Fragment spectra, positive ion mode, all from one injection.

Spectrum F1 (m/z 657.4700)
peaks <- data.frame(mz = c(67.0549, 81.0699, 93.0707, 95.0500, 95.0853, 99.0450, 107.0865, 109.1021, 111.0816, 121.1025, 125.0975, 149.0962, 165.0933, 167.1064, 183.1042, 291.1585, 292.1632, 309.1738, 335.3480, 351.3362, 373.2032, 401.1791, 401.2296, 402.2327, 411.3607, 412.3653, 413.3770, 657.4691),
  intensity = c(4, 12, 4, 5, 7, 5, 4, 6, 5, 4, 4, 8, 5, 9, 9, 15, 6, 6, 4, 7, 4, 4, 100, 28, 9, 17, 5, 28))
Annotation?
C38H66NaO7+; most likely C38H66O7 as [M+Na]+. No structure assigned. It comes off at 376 s.
Annotated peaks: m/z 81.0699 C6H9+; m/z 95.0500 C6H7O+; m/z 95.0853 C7H11+; m/z 99.0450 C5H7O2+; m/z 107.0865 C8H11+; m/z 109.1021 C8H13+; m/z 111.0816 C7H11O+; m/z 167.1064 C10H15O2+; m/z 401.2296 C22H34NaO5+; m/z 657.4691 C38H66NaO7+ precursor

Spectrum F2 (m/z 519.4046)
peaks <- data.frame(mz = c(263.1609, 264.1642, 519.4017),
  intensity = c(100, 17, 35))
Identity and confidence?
No annotation. It comes off at 382 s.

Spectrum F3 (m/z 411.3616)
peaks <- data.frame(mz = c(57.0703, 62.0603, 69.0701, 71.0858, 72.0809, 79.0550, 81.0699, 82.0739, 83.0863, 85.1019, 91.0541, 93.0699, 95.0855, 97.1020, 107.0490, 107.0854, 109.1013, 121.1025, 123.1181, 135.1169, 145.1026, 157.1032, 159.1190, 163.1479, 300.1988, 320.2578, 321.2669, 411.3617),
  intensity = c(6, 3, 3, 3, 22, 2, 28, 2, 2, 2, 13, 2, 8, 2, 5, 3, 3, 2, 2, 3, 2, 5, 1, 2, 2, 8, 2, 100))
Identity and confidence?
Composition C29H47O+; not identified further. This ion alone may not settle the call. It comes off at 389 s.
Annotated peaks: m/z 57.0703 C4H9+; m/z 69.0701 C5H9+; m/z 71.0858 C5H11+; m/z 79.0550 C6H7+; m/z 81.0699 C6H9+; m/z 83.0863 C6H11+; m/z 85.1019 C6H13+; m/z 91.0541 C7H7+; m/z 93.0699 C7H9+; m/z 95.0855 C7H11+; m/z 97.1020 C7H13+; m/z 107.0490 C7H7O+; m/z 107.0854 C8H11+; m/z 109.1013 C8H13+; m/z 123.1181 C9H15+; m/z 135.1169 C10H15+; m/z 163.1479 C12H19+; m/z 411.3617 C29H47O+ precursor

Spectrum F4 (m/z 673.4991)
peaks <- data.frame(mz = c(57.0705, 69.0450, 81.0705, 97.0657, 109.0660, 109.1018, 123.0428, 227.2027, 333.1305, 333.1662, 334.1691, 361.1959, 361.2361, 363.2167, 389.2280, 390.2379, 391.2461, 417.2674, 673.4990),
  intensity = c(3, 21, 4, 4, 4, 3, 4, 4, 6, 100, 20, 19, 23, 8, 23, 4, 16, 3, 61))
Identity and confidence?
Not annotated. It comes off at 395 s.

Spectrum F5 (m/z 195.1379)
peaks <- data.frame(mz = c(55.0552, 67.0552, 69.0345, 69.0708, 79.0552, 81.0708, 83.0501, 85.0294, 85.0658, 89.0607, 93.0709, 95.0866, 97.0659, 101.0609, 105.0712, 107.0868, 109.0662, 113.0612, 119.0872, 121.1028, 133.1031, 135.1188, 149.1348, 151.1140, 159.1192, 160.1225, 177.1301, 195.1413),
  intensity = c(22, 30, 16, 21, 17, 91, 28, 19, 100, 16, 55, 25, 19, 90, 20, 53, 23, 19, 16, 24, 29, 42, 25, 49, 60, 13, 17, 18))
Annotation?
Composition C12H19O2+; not identified further. It comes off at 405 s.
Annotated peaks: m/z 55.0552 C4H7+; m/z 67.0552 C5H7+; m/z 69.0345 C4H5O+; m/z 69.0708 C5H9+; m/z 79.0552 C6H7+; m/z 81.0708 C6H9+; m/z 83.0501 C5H7O+; m/z 85.0294 C4H5O2+; m/z 85.0658 C5H9O+; m/z 93.0709 C7H9+; m/z 95.0866 C7H11+; m/z 97.0659 C6H9O+ loss of C6H10O; m/z 101.0609 C5H9O2+ loss of C7H10; m/z 107.0868 C8H11+ loss of C4H8O2

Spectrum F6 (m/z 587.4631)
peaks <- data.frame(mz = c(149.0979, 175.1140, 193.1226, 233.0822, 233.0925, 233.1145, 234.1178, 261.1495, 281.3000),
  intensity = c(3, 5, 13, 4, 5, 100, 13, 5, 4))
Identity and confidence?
No annotation. It comes off at 414 s.

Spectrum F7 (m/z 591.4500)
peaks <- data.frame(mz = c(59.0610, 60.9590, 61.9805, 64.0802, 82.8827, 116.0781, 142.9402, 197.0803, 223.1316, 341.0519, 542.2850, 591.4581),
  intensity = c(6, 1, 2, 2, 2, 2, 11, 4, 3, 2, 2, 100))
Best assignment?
Unassigned. It comes off at 419 s.

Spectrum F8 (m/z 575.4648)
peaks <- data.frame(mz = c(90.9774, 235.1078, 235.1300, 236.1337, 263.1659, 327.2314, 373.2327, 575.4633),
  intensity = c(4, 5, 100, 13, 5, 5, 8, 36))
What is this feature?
No annotation. It comes off at 420 s.

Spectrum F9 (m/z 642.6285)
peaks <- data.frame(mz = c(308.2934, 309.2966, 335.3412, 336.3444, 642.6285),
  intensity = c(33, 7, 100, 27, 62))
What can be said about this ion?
C42H80N3O+; most likely C42H80N3O as [M]+. No structure assigned. Likely class: Fatty Acyls. It comes off at 426 s.
Structure candidates for C42H80N3O [M]+, most likely first: CCCCCCCCC=CCCCCCCCCC1=NCC[N+]1(C)CCNC(=O)CCCCCCCC=CCCCCCCCC: 0.32; CCCCCCCCC=CCCCCCCCC(=O)NCC[N+]1(CC)CCN=C1CCCCCCCC=CCCCCCCCC: 0.23; other: 0.45
Annotated peaks: m/z 308.2934 C20H38NO+; m/z 335.3412 C22H43N2+; m/z 642.6285 C42H80N3O+ precursor

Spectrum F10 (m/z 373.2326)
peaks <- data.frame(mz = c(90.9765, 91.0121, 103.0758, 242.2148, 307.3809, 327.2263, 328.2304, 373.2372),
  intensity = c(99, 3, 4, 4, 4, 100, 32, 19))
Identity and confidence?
Unknown. It comes off at 434 s.

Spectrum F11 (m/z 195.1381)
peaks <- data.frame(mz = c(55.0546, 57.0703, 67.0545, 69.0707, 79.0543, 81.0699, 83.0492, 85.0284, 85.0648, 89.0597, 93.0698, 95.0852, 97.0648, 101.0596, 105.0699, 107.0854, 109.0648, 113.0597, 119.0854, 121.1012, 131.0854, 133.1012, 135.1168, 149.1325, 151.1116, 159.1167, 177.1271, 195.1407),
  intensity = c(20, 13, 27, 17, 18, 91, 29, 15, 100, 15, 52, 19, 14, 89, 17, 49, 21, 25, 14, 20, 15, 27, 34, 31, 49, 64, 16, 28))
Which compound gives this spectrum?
Composition C12H19O2+; not identified further. It comes off at 438 s.
Annotated peaks: m/z 55.0546 C4H7+; m/z 57.0703 C4H9+; m/z 67.0545 C5H7+; m/z 69.0707 C5H9+; m/z 79.0543 C6H7+; m/z 81.0699 C6H9+; m/z 83.0492 C5H7O+; m/z 85.0284 C4H5O2+; m/z 85.0648 C5H9O+; m/z 93.0698 C7H9+; m/z 95.0852 C7H11+; m/z 97.0648 C6H9O+ loss of C6H10O; m/z 101.0596 C5H9O2+ loss of C7H10; m/z 105.0699 C8H9+ loss of C4H10O2; m/z 107.0854 C8H11+ loss of C4H8O2; m/z 109.0648 C7H9O+ loss of C5H10O; m/z 113.0597 C6H9O2+ loss of C6H10; m/z 119.0854 C9H11+ loss of C3H8O2; m/z 131.0854 C10H11+ loss of C2H8O2; m/z 133.1012 C10H13+ loss of C2H6O2; m/z 135.1168 C10H15+ loss of C2H4O2; m/z 149.1325 C11H17+ loss of CH2O2; m/z 151.1116 C10H15O+ loss of C2H4O; m/z 159.1167 C12H15+ loss of 2 H2O; m/z 177.1271 C12H17O+ loss of H2O

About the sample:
Organism: Homo sapiens
Acquired on: Q Exactive
Preparation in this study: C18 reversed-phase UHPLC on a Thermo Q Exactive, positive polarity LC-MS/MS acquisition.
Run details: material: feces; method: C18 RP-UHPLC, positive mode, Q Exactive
Study: ONR HumanStudy
Accession: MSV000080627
